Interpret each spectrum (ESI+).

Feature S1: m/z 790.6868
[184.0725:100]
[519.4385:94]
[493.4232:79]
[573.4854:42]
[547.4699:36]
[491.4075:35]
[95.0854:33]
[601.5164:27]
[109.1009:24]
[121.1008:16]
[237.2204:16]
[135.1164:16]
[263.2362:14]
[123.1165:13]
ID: [M+NH4]+ of TG 46:3, C49H88O6 (rule-based lipid annotation). Only the total of carbons and double bonds is known. RT 3993 s.
Peak assignments: 601.5164: C39H69O4+ (C10H23NO2 lost); 573.4854: C37H65O4+; 547.4699: C35H63O4+; 519.4385: C33H59O4+; 493.4232: C31H57O4+; 491.4075: C31H55O4+; 263.2362: C18H31O+; 237.2204: C16H29O+; 135.1164: C10H15+; 123.1165: C9H15+; 121.1008: C9H13+; 109.1009: C8H13+; 95.0854: C7H11+

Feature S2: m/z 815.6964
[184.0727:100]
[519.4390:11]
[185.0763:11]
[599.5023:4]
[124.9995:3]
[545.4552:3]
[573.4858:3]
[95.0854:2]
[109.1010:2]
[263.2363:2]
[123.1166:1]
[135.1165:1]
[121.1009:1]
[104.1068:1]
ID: SM 42:1;O2, C47H95N2O6P, [M+H]+; sphingomyelin by its class-specific fragments. RT 4010 s.
Peak assignments: 184.0727: C5H15NO4P+

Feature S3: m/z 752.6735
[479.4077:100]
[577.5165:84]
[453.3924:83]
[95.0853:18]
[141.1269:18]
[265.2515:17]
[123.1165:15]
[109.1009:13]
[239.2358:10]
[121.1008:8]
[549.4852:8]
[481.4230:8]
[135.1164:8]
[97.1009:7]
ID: [M+NH4]+ of TG 43:1, C46H86O6 (rule-based lipid annotation). Only the total of carbons and double bonds is known. RT 4020 s.
Peak assignments: 577.5165: C37H69O4+ (C9H21NO2 lost); 549.4852: C35H65O4+; 481.4230: C30H57O4+; 479.4077: C30H55O4+; 453.3924: C28H53O4+; 265.2515: C18H33O+; 239.2358: C16H31O+; 141.1269: C9H17O+; 135.1164: C10H15+; 123.1165: C9H15+; 121.1008: C9H13+; 109.1009: C8H13+; 97.1009: C7H13+; 95.0853: C7H11+

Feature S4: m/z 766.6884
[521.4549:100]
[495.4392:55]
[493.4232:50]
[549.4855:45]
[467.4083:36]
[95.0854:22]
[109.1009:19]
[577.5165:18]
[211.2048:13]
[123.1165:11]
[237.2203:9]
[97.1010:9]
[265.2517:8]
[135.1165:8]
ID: triacylglycerol; TG 44:1; C47H88O6; [M+NH4]+. RT 4052 s.
Peak assignments: 577.5165: C37H69O4+ (C10H23NO2 lost); 549.4855: C35H65O4+; 521.4549: C33H61O4+; 495.4392: C31H59O4+; 493.4232: C31H57O4+; 467.4083: C29H55O4+; 265.2517: C18H33O+; 237.2203: C16H29O+; 211.2048: C14H27O+; 135.1165: C10H15+; 123.1165: C9H15+; 109.1009: C8H13+; 97.1010: C7H13+; 95.0854: C7H11+

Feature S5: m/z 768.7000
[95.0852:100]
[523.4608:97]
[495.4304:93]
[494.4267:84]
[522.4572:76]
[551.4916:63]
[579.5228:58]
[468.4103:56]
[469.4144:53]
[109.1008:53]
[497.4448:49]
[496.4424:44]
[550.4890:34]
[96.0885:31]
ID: Level 4: C47H94NO6+. RT 4056 s.
Peak assignments: 109.1008: C8H13+; 95.0852: C7H11+

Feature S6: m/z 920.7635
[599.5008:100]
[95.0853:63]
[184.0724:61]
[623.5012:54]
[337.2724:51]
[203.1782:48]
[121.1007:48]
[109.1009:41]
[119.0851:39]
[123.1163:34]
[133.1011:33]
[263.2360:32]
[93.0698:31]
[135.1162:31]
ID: triacylglycerol; TG 56:8; C59H98O6; [M+NH4]+. Only the total of carbons and double bonds is known. RT 4082 s.
Peak assignments: 623.5012: C41H67O4+; 599.5008: C39H67O4+; 337.2724: C21H37O3+; 263.2360: C18H31O+; 203.1782: C15H23+; 135.1162: C10H15+; 133.1011: C10H13+; 123.1163: C9H15+; 121.1007: C9H13+; 119.0851: C9H11+; 109.1009: C8H13+; 95.0853: C7H11+; 93.0698: C7H9+

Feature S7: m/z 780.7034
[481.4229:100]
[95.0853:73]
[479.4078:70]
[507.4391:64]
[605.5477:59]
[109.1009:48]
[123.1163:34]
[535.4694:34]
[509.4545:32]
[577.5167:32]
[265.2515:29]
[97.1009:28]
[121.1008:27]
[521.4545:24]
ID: [M+NH4]+ of TG 45:1, C48H90O6 (rule-based lipid annotation). Only the total of carbons and double bonds is known. RT 4103 s.
Peak assignments: 605.5477: C39H73O4+ (C9H21NO2 lost); 577.5167: C37H69O4+; 535.4694: C34H63O4+; 521.4545: C33H61O4+; 509.4545: C32H61O4+; 507.4391: C32H59O4+; 481.4229: C30H57O4+; 479.4078: C30H55O4+; 265.2515: C18H33O+; 123.1163: C9H15+; 121.1008: C9H13+; 109.1009: C8H13+; 97.1009: C7H13+; 95.0853: C7H11+

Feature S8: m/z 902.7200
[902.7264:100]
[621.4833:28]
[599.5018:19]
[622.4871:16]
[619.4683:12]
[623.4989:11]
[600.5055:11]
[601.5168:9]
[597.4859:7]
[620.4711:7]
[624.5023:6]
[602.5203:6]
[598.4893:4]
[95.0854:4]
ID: Lipid: TG 55:10 (C58H92O6, [M+NH4]+). Only the total of carbons and double bonds is known. RT 4113 s.
Peak assignments: 902.7264: C58H96NO6+ (precursor); 623.4989: C41H67O4+; 621.4833: C41H65O4+; 619.4683: C41H63O4+; 601.5168: C39H69O4+; 599.5018: C39H67O4+; 597.4859: C39H65O4+; 95.0854: C7H11+

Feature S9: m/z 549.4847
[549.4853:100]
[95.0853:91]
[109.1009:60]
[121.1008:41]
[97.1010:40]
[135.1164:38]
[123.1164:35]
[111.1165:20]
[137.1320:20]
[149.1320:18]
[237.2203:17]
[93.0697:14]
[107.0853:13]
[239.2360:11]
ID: Ion formula C35H65O4+; adduct and structure open. Likely class: Glycerolipids. RT 4125 s.
Peak assignments: 549.4853: C35H65O4+ (precursor); 239.2360: C16H31O+; 237.2203: C16H29O+; 149.1320: C11H17+; 137.1320: C10H17+; 135.1164: C10H15+; 123.1164: C9H15+; 121.1008: C9H13+; 111.1165: C8H15+; 109.1009: C8H13+; 107.0853: C8H11+; 97.1010: C7H13+; 95.0853: C7H11+; 93.0697: C7H9+

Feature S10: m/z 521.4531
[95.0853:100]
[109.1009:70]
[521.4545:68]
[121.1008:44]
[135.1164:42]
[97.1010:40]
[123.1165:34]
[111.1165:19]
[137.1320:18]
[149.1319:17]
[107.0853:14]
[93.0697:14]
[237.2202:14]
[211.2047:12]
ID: Ion formula C33H61O4+; adduct and structure open. Likely class: Glycerolipids. RT 4129 s.
Peak assignments: 521.4545: C33H61O4+ (precursor); 237.2202: C16H29O+; 211.2047: C14H27O+; 149.1319: C11H17+; 137.1320: C10H17+; 135.1164: C10H15+; 123.1165: C9H15+; 121.1008: C9H13+; 111.1165: C8H15+; 109.1009: C8H13+; 107.0853: C8H11+; 97.1010: C7H13+; 95.0853: C7H11+; 93.0697: C7H9+

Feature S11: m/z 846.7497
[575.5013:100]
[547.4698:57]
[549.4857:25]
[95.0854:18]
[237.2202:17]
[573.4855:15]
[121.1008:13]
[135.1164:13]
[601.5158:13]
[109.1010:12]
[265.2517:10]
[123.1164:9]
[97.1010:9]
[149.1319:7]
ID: Lipid: TG 50:3 (C53H96O6, [M+NH4]+). RT 4130 s.
Peak assignments: 601.5158: C39H69O4+; 575.5013: C37H67O4+; 573.4855: C37H65O4+; 549.4857: C35H65O4+; 547.4698: C35H63O4+; 265.2517: C18H33O+; 237.2202: C16H29O+; 149.1319: C11H17+; 135.1164: C10H15+; 123.1164: C9H15+; 121.1008: C9H13+; 109.1010: C8H13+; 97.1010: C7H13+; 95.0854: C7H11+

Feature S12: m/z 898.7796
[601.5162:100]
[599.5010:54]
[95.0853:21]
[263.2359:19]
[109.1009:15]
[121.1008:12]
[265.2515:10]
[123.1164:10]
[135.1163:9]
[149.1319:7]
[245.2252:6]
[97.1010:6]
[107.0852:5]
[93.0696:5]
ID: Lipid: TG 54:5 (C57H100O6, [M+NH4]+). Only the total of carbons and double bonds is known. RT 4149 s.
Peak assignments: 601.5162: C39H69O4+; 599.5010: C39H67O4+; 265.2515: C18H33O+; 263.2359: C18H31O+; 245.2252: C18H29+; 149.1319: C11H17+; 135.1163: C10H15+; 123.1164: C9H15+; 121.1008: C9H13+; 109.1009: C8H13+; 107.0852: C8H11+; 97.1010: C7H13+; 95.0853: C7H11+; 93.0696: C7H9+

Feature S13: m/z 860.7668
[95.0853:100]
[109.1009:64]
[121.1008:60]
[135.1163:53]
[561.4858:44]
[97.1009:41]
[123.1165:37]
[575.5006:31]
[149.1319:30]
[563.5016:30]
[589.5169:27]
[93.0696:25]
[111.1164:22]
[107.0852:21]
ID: Lipid: TG 51:3 (C54H98O6, [M+NH4]+). RT 4159 s.
Peak assignments: 589.5169: C38H69O4+; 575.5006: C37H67O4+; 563.5016: C36H67O4+; 561.4858: C36H65O4+; 149.1319: C11H17+; 135.1163: C10H15+; 123.1165: C9H15+; 121.1008: C9H13+; 111.1164: C8H15+; 109.1009: C8H13+; 107.0852: C8H11+; 97.1009: C7H13+; 95.0853: C7H11+; 93.0696: C7H9+

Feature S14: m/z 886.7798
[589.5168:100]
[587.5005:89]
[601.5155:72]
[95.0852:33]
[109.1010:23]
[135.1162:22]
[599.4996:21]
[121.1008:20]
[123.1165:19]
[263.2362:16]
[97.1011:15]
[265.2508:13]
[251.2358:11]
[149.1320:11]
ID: Level 3: TG 53:4 | C56H100O6 | [M+NH4]+. Sum composition; the individual chains are not resolved. RT 4165 s.
Peak assignments: 601.5155: C39H69O4+; 599.4996: C39H67O4+; 589.5168: C38H69O4+; 587.5005: C38H67O4+; 265.2508: C18H33O+; 263.2362: C18H31O+; 251.2358: C17H31O+; 149.1320: C11H17+; 135.1162: C10H15+; 123.1165: C9H15+; 121.1008: C9H13+; 109.1010: C8H13+; 97.1011: C7H13+; 95.0852: C7H11+

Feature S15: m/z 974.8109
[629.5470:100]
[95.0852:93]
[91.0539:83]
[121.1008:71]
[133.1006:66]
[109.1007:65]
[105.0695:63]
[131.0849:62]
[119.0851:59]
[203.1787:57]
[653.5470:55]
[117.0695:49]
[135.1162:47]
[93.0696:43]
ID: Ion formula C63H108NO6+; adduct and structure open. Likely class: Glycerolipids. RT 4176 s.
Peak assignments: 653.5470: C43H73O4+; 629.5470: C41H73O4+; 203.1787: C15H23+; 135.1162: C10H15+; 133.1006: C10H13+; 131.0849: C10H11+; 121.1008: C9H13+; 119.0851: C9H11+; 117.0695: C9H9+; 109.1007: C8H13+; 105.0695: C8H9+; 95.0852: C7H11+; 93.0696: C7H9+; 91.0539: C7H7+

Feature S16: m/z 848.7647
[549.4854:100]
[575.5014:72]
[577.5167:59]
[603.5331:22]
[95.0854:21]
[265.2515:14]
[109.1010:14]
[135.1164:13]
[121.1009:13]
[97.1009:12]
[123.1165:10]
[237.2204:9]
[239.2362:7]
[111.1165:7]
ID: [M+NH4]+ of TG 50:2, C53H98O6 (rule-based lipid annotation). Only the total of carbons and double bonds is known. RT 4181 s.
Peak assignments: 603.5331: C39H71O4+; 577.5167: C37H69O4+; 575.5014: C37H67O4+; 549.4854: C35H65O4+; 265.2515: C18H33O+; 239.2362: C16H31O+; 237.2204: C16H29O+; 135.1164: C10H15+; 123.1165: C9H15+; 121.1009: C9H13+; 111.1165: C8H15+; 109.1010: C8H13+; 97.1009: C7H13+; 95.0854: C7H11+

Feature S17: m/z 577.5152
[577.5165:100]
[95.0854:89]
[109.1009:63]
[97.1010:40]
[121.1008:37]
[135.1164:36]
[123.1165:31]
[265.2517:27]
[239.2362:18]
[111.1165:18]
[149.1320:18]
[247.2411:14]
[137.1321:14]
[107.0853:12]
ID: Ion formula C37H69O4+; adduct and structure open. Likely class: Glycerolipids. RT 4182 s.
Peak assignments: 577.5165: C37H69O4+ (precursor); 265.2517: C18H33O+; 247.2411: C18H31+; 239.2362: C16H31O+; 149.1320: C11H17+; 137.1321: C10H17+; 135.1164: C10H15+; 123.1165: C9H15+; 121.1008: C9H13+; 111.1165: C8H15+; 109.1009: C8H13+; 107.0853: C8H11+; 97.1010: C7H13+; 95.0854: C7H11+

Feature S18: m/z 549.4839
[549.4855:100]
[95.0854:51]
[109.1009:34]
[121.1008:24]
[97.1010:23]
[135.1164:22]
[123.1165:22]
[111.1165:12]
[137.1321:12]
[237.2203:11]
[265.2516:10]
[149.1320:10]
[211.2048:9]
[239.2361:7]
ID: C35H65O4+; most likely C35H66O5 as [M+H-H2O]+. No structure assigned. Likely class: Glycerolipids. RT 4186 s.
Peak assignments: 549.4855: C35H65O4+ (precursor); 265.2516: C18H33O+; 239.2361: C16H31O+; 237.2203: C16H29O+; 211.2048: C14H27O+; 149.1320: C11H17+; 137.1321: C10H17+; 135.1164: C10H15+; 123.1165: C9H15+; 121.1008: C9H13+; 111.1165: C8H15+; 109.1009: C8H13+; 97.1010: C7H13+; 95.0854: C7H11+

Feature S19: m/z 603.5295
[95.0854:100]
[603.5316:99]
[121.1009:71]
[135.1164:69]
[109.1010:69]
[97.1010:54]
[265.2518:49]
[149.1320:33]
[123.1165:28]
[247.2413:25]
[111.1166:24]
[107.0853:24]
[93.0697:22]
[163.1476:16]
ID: Ion formula C39H71O4+; adduct and structure open. RT 4190 s.
Peak assignments: 603.5316: C39H71O4+ (precursor); 265.2518: C18H33O+; 247.2413: C18H31+; 163.1476: C12H19+; 149.1320: C11H17+; 135.1164: C10H15+; 123.1165: C9H15+; 121.1009: C9H13+; 111.1166: C8H15+; 109.1010: C8H13+; 107.0853: C8H11+; 97.1010: C7H13+; 95.0854: C7H11+; 93.0697: C7H9+

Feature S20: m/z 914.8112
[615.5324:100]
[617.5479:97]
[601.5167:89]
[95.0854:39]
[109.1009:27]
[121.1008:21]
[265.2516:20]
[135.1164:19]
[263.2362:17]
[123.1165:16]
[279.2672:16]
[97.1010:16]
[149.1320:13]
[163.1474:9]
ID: Level 3: TG 55:4 | C58H104O6 | [M+NH4]+. Only the total of carbons and double bonds is known. RT 4219 s.
Peak assignments: 617.5479: C40H73O4+; 615.5324: C40H71O4+; 601.5167: C39H69O4+; 279.2672: C19H35O+; 265.2516: C18H33O+; 263.2362: C18H31O+; 163.1474: C12H19+; 149.1320: C11H17+; 135.1164: C10H15+; 123.1165: C9H15+; 121.1008: C9H13+; 109.1009: C8H13+; 97.1010: C7H13+; 95.0854: C7H11+

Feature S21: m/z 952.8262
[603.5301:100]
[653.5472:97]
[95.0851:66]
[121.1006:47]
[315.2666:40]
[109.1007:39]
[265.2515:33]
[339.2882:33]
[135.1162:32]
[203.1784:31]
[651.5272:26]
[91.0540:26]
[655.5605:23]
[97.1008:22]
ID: triacylglycerol; TG 58:6; C61H106O6; [M+NH4]+. Sum composition; the individual chains are not resolved. RT 4227 s.
Peak assignments: 653.5472: C43H73O4+; 603.5301: C39H71O4+; 339.2882: C21H39O3+; 315.2666: C22H35O+; 265.2515: C18H33O+; 203.1784: C15H23+; 135.1162: C10H15+; 121.1006: C9H13+; 109.1007: C8H13+; 97.1008: C7H13+; 95.0851: C7H11+; 91.0540: C7H7+

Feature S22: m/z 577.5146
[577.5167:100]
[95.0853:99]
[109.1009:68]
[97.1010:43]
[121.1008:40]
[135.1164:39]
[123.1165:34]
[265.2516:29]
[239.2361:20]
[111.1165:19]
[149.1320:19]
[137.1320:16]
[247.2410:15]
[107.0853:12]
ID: Ion formula C37H69O4+; adduct and structure open. Likely class: Glycerolipids. RT 4242 s.
Peak assignments: 577.5167: C37H69O4+ (precursor); 265.2516: C18H33O+; 247.2410: C18H31+; 239.2361: C16H31O+; 149.1320: C11H17+; 137.1320: C10H17+; 135.1164: C10H15+; 123.1165: C9H15+; 121.1008: C9H13+; 111.1165: C8H15+; 109.1009: C8H13+; 107.0853: C8H11+; 97.1010: C7H13+; 95.0853: C7H11+

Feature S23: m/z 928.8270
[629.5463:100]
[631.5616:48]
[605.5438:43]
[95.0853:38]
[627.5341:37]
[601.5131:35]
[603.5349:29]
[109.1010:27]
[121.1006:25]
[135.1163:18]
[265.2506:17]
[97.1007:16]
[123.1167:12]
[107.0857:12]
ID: Lipid: TG 56:4 (C59H106O6, [M+NH4]+). RT 4259 s.
Peak assignments: 631.5616: C41H75O4+; 629.5463: C41H73O4+; 627.5341: C41H71O4+; 603.5349: C39H71O4+; 265.2506: C18H33O+; 135.1163: C10H15+; 123.1167: C9H15+; 121.1006: C9H13+; 109.1010: C8H13+; 107.0857: C8H11+; 97.1007: C7H13+; 95.0853: C7H11+

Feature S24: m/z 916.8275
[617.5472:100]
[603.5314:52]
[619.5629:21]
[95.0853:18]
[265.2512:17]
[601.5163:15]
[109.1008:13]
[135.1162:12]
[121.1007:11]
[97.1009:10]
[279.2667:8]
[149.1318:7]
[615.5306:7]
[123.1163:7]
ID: Lipid: TG 55:3 (C58H106O6, [M+NH4]+). Only the total of carbons and double bonds is known. RT 4268 s.
Peak assignments: 619.5629: C40H75O4+; 617.5472: C40H73O4+; 615.5306: C40H71O4+; 603.5314: C39H71O4+; 601.5163: C39H69O4+; 279.2667: C19H35O+; 265.2512: C18H33O+; 149.1318: C11H17+; 135.1162: C10H15+; 123.1163: C9H15+; 121.1007: C9H13+; 109.1008: C8H13+; 97.1009: C7H13+; 95.0853: C7H11+

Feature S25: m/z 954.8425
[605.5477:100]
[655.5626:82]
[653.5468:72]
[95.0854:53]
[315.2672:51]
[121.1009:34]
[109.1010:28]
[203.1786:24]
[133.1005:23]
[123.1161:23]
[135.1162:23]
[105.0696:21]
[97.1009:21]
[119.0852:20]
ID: [M+NH4]+ of TG 58:5, C61H108O6 (rule-based lipid annotation). Sum composition; the individual chains are not resolved. RT 4271 s.
Peak assignments: 655.5626: C43H75O4+; 653.5468: C43H73O4+; 605.5477: C39H73O4+; 315.2672: C22H35O+; 203.1786: C15H23+; 135.1162: C10H15+; 133.1005: C10H13+; 123.1161: C9H15+; 121.1009: C9H13+; 119.0852: C9H11+; 109.1010: C8H13+; 105.0696: C8H9+; 97.1009: C7H13+; 95.0854: C7H11+

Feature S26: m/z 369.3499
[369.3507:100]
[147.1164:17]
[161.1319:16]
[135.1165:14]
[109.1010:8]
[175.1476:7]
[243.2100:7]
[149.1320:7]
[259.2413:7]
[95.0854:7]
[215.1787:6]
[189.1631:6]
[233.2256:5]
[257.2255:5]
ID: Ion formula C27H45+; adduct and structure open. Likely class: Steroids and steroid derivatives. RT 4272 s.
Peak assignments: 369.3507: C27H45+ (precursor); 259.2413: C19H31+ (C8H14 lost); 257.2255: C19H29+ (C8H16 lost); 243.2100: C18H27+ (C9H18 lost); 233.2256: C17H29+ (C10H16 lost); 215.1787: C16H23+ (C11H22 lost); 189.1631: C14H21+ (C13H24 lost); 175.1476: C13H19+ (C14H26 lost); 161.1319: C12H17+; 149.1320: C11H17+; 147.1164: C11H15+; 135.1165: C10H15+; 109.1010: C8H13+; 95.0854: C7H11+

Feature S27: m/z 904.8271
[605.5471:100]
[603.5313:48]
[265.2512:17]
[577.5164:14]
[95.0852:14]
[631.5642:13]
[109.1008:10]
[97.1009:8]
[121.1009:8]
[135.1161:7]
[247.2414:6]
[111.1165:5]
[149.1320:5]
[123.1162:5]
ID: Level 3: TG 54:2 | C57H106O6 | [M+NH4]+. Sum composition; the individual chains are not resolved. RT 4278 s.
Peak assignments: 631.5642: C41H75O4+; 605.5471: C39H73O4+; 603.5313: C39H71O4+; 577.5164: C37H69O4+; 265.2512: C18H33O+; 247.2414: C18H31+; 149.1320: C11H17+; 135.1161: C10H15+; 123.1162: C9H15+; 121.1009: C9H13+; 111.1165: C8H15+; 109.1008: C8H13+; 97.1009: C7H13+; 95.0852: C7H11+

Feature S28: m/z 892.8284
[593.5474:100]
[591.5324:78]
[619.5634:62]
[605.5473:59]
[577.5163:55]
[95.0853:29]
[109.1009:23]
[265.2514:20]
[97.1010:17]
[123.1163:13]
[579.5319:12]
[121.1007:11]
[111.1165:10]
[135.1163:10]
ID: [M+NH4]+ of TG 53:1, C56H106O6 (rule-based lipid annotation). RT 4309 s.
Peak assignments: 619.5634: C40H75O4+; 605.5473: C39H73O4+; 593.5474: C38H73O4+; 591.5324: C38H71O4+; 579.5319: C37H71O4+; 577.5163: C37H69O4+; 265.2514: C18H33O+; 135.1163: C10H15+; 123.1163: C9H15+; 121.1007: C9H13+; 111.1165: C8H15+; 109.1009: C8H13+; 97.1010: C7H13+; 95.0853: C7H11+

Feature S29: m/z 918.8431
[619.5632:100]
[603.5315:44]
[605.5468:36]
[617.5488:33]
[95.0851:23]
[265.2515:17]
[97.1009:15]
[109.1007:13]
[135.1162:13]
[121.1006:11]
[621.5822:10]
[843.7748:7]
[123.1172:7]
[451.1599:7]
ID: [M+NH4]+ of TG 55:2, C58H108O6 (rule-based lipid annotation). Only the total of carbons and double bonds is known. RT 4313 s.
Peak assignments: 843.7748: C55H103O5+ (C3H9NO lost); 621.5822: C40H77O4+; 619.5632: C40H75O4+; 617.5488: C40H73O4+; 605.5468: C39H73O4+; 603.5315: C39H71O4+; 265.2515: C18H33O+; 135.1162: C10H15+; 123.1172: C9H15+; 121.1006: C9H13+; 109.1007: C8H13+; 97.1009: C7H13+; 95.0851: C7H11+

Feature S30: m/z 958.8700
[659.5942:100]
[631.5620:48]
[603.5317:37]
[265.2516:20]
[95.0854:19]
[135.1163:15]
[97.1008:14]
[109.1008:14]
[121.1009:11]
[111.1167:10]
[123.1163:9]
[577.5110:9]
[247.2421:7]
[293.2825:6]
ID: Level 3: TG 58:3 | C61H112O6 | [M+NH4]+. RT 4321 s.
Peak assignments: 659.5942: C43H79O4+; 631.5620: C41H75O4+; 603.5317: C39H71O4+; 293.2825: C20H37O+; 265.2516: C18H33O+; 247.2421: C18H31+; 135.1163: C10H15+; 123.1163: C9H15+; 121.1009: C9H13+; 111.1167: C8H15+; 109.1008: C8H13+; 97.1008: C7H13+; 95.0854: C7H11+

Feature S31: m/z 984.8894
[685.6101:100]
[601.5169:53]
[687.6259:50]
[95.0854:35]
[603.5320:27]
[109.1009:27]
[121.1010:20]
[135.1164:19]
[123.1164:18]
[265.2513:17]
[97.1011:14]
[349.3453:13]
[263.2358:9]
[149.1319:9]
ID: Level 3: TG 60:4 | C63H114O6 | [M+NH4]+. Only the total of carbons and double bonds is known. RT 4328 s.
Peak assignments: 687.6259: C45H83O4+; 685.6101: C45H81O4+; 603.5320: C39H71O4+; 601.5169: C39H69O4+; 349.3453: C24H45O+; 265.2513: C18H33O+; 263.2358: C18H31O+; 149.1319: C11H17+; 135.1164: C10H15+; 123.1164: C9H15+; 121.1010: C9H13+; 109.1009: C8H13+; 97.1011: C7H13+; 95.0854: C7H11+

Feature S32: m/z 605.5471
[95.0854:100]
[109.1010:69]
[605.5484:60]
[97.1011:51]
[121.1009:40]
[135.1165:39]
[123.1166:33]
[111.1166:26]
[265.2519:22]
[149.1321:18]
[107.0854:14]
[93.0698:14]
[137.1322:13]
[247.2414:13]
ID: C39H73O4+; most likely C39H74O5 as [M+H-H2O]+. No structure assigned. Likely class: Glycerolipids. RT 4330 s.
Peak assignments: 605.5484: C39H73O4+ (precursor); 265.2519: C18H33O+; 247.2414: C18H31+; 149.1321: C11H17+; 137.1322: C10H17+; 135.1165: C10H15+; 123.1166: C9H15+; 121.1009: C9H13+; 111.1166: C8H15+; 109.1010: C8H13+; 107.0854: C8H11+; 97.1011: C7H13+; 95.0854: C7H11+; 93.0698: C7H9+

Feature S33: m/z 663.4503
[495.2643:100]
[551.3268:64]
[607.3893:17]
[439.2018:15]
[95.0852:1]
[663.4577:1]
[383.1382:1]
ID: Neutral formula C42H63O4P ([M+H]+); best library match Tris(2,4-di-tert-butylphenyl)phosphate, SMILES CC(C)(C)c1ccc(OP(=O)(Oc2ccc(C(C)(C)C)cc2C(C)(C)C)Oc2ccc(C(C)(C)C)cc2C(C)(C)C)c(C(C)(C)C)c1. RT 4331 s.
Peak assignments: 663.4577: C42H64O4P+ (precursor); 607.3893: C38H56O4P+ (C4H8 lost); 551.3268: C34H48O4P+ (C8H16 lost); 495.2643: C30H40O4P+ (C12H24 lost); 439.2018: C26H32O4P+; 383.1382: C22H24O4P+

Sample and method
Organism: Mus musculus
Acquired on: LTQ Orbitrap Velos
This injection: material: lung; time: 2 days; method: lipidomics LC-MS/MS positive mode, LTQ Orbitrap Velos
Project: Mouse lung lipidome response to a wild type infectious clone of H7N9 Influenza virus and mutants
Tags: omics, lipidomics, H7N9
Accession: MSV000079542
